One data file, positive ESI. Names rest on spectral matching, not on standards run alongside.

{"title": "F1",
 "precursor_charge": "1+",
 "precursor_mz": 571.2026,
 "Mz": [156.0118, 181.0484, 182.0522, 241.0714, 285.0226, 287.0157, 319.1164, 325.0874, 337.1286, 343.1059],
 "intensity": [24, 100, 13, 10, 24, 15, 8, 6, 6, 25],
 "assignment": ["", "C9H9O4+", "", "", "C11H9O9+", "", "C17H19O6+", "", "C17H21O7+", ""]}
Result: C26H35O14+; most likely C26H34O14 as [M+H]+. No structure assigned. Class: Tannins. Confidence 0.96. Retention 2.5 min.

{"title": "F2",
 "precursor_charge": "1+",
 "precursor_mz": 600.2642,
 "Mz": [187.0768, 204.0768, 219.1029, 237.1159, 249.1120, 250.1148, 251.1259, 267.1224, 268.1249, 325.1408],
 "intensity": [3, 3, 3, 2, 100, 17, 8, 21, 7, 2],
 "assignment": ["", "", "", "", "C14H17O4+", "", "", "C14H19O5+", "", ""]}
Result: Formula C28H38O13, ion [M+NH4]+. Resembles Lyoniresinol 9'-glucoside (COc1cc(C2c3c(cc(OC)c(O)c3OC)CC(CO)C2COC2OC(CO)C(O)C(O)C2O)cc(OC)c1O) but not peak for peak; possibly an isomer. Ambiguous: COc1cc(C2c3cc(OC)c(OC4OC(CO)C(O)C(O)C4O)c(OC)c3CC(CO)C2CO)cc(OC)c1O fits too. Class: Lignan glycosides. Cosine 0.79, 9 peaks. Retention 2.5 min.

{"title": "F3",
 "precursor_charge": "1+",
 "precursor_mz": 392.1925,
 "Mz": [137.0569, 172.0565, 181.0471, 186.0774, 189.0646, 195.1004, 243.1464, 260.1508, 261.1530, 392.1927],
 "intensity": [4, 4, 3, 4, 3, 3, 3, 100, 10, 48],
 "assignment": ["", "", "", "C9H8N5+", "", "", "", "C13H18N5O+", "", "C18H26N5O5+ precursor"]}
Result: C18H26N5O5+; most likely C18H25N5O5 as [M+H]+. No structure assigned. Class: Purine nucleosides. Confidence 0.93. Retention 2.8 min.
Ranked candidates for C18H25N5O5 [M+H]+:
  CCCCCC(O)c1cnc2c3ncn(C4OC(CO)C(O)C4O)c3ncn12 (in silico) (19%)
  CCCCCC(O)C#Cc1nc(N)c2ncn(C3OC(CO)C(O)C3O)c2n1 (12%)
  other (69%)

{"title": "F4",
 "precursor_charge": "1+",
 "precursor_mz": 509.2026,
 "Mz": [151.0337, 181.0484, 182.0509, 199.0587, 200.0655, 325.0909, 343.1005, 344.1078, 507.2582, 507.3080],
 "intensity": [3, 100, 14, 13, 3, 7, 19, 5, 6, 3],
 "assignment": ["", "C9H9O4+", "", "", "", "C15H17O8+", "C15H19O9+", "", "", ""]}
Result: C25H33O11+; most likely C25H32O11 as [M+H]+. No structure assigned. Class: Tannins. Confidence 0.95. Retention 3.1 min.

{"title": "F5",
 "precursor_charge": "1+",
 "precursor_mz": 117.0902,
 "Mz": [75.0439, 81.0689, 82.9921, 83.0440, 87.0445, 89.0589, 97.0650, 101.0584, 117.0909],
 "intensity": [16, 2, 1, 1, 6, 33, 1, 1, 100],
 "assignment": ["C3H7O2+ (loss of C3H6)", "C6H9+ (loss of 2 H2O)", "", "", "C4H7O2+ (loss of C2H6)", "C4H9O2+ (loss of C2H4)", "", "", "C6H13O2+ precursor"]}
Result: C6H13O2+; most likely C6H12O2 as [M+H]+. No structure assigned. Class: Fatty Acyls. Confidence 0.99. Retention 3.2 min.
Ranked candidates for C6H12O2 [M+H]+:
  hexanoate, CCCCCC(=O)O (37%)
  4-Methylvaleric acid, CC(C)CCC(=O)O (7%)
  2-Methylvaleric Acid, CCCC(C)C(=O)O (4%)
  2,2-dimethylbutyric acid, CCC(C)(C)C(=O)O (3%)
  2-ethylbutyric acid, CCC(CC)C(=O)O (3%)
  other (46%)

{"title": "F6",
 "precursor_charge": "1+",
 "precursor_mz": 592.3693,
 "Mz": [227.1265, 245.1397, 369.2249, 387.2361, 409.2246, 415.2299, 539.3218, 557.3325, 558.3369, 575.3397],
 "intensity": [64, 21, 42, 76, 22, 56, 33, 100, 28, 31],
 "assignment": ["C12H19O4+", "C15H19NO2+•", "C20H33O6+", "C20H35O7+", "", "", "C29H47O9+ (loss of 2 H2O + NH3)", "C29H49O10+ (loss of H2O + NH3)", "", "C29H51O11+ (loss of NH3)"]}
Result: Ion formula C29H54NO11+; adduct and structure open. Confidence 0.96. Retention 5.0 min.

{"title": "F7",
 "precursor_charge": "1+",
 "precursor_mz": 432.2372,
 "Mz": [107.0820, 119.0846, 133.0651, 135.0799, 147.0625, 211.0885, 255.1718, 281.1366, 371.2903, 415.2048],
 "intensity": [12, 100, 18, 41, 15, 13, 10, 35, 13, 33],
 "assignment": ["", "C9H11+", "C9H9O+", "C9H11O+", "", "", "", "C15H21O5+", "", ""]}
Result: Ion formula C24H34NO6+; adduct and structure open. Confidence 0.98. Retention 5.0 min.

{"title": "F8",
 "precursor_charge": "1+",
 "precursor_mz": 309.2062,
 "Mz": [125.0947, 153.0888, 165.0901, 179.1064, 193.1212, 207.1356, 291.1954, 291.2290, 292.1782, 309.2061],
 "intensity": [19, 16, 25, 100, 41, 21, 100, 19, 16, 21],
 "assignment": ["", "", "C10H13O2+", "C11H15O2+", "C12H17O2+", "", "C18H27O3+ (loss of H2O)", "", "", "C18H29O4+ precursor"]}
Result: Ion formula C18H29O4+; adduct and structure open. Confidence 0.96. Retention 5.6 min.
Ranked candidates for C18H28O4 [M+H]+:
  C=CCC1OC2OC3(C)CCC4C(C)CCC(C1C)C24OO3 (31%)
  Maristachone C, CCc1cc(O)c(C)c(OC)c1CC(C)C(=O)CC(O)CC (22%)
  other (47%)

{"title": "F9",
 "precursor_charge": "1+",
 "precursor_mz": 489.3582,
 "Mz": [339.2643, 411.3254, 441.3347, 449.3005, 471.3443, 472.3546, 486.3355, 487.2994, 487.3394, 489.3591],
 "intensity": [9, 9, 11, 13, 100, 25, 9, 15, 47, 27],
 "assignment": ["", "C28H43O2+ (loss of C2H6O3)", "C29H45O3+ (loss of CH4O2)", "", "C30H47O4+ (loss of H2O)", "C30H48O4+•", "", "", "", "C30H49O5+ precursor"]}
Result: Ion formula C30H49O5+; adduct and structure open. Confidence 0.99. Retention 7.2 min.
